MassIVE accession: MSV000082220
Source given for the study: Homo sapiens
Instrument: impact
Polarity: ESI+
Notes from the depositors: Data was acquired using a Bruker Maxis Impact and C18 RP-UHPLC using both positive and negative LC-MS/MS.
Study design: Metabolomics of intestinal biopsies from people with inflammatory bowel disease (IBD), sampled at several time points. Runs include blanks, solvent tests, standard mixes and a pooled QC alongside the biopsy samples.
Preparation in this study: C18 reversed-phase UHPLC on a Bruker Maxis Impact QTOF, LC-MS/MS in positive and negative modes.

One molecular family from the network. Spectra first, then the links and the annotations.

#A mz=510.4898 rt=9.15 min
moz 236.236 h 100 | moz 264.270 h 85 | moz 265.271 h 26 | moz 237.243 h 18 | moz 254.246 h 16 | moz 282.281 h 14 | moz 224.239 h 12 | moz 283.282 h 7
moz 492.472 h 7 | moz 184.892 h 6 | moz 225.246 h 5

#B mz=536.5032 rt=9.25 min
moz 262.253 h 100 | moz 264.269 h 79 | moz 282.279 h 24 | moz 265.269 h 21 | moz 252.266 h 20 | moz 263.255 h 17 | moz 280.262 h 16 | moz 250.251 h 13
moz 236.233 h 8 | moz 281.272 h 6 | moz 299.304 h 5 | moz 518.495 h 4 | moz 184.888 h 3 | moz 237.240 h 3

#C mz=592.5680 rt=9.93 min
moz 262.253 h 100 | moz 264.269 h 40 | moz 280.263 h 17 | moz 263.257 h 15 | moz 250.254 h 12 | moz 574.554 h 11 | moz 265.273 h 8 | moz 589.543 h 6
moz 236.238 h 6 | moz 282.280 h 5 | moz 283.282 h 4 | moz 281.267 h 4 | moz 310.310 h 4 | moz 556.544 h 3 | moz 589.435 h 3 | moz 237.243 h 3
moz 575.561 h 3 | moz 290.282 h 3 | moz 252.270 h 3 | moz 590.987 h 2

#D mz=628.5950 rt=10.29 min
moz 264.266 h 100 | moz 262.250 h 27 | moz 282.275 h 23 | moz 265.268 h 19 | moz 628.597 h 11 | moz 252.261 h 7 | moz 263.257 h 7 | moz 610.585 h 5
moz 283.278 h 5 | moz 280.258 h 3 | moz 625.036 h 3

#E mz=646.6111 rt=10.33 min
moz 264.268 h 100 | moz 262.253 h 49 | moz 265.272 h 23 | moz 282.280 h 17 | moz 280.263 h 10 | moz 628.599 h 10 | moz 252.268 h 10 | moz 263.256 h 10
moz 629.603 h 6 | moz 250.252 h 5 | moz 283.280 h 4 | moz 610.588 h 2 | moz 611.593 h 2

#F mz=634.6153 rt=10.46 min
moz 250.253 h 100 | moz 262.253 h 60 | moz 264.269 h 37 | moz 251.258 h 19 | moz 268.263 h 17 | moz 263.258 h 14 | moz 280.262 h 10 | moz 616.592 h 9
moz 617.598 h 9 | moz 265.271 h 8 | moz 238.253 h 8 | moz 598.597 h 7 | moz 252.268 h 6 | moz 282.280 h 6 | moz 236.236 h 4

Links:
E = B +C8H14 (110.108)
C = B +C4H8 (56.065)
B = A +C2H2 (26.013)
E = D +H2O (18.016)
F = C +C3H6 (42.047)

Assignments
B: [M+H]+ of Cer 34:2;O2, C34H65NO3 (rule-based lipid annotation).
E: Level 3: Cer 42:3;O2 | C42H79NO3 | [M+H]+.
C: [M+H]+ of Cer 38:2;O2, C38H73NO3 (rule-based lipid annotation).
A: Lipid: Cer 32:1;O2 (C32H63NO3, [M+H]+). Only the total of carbons and double bonds is known.
D: C42H78NO2+; most likely C42H79NO3 as [M+H-H2O]+. No structure assigned.
F: Fragments are those of a ceramide. Mass fits Cer 41:2;O2, C41H79NO3, as [M+H]+.
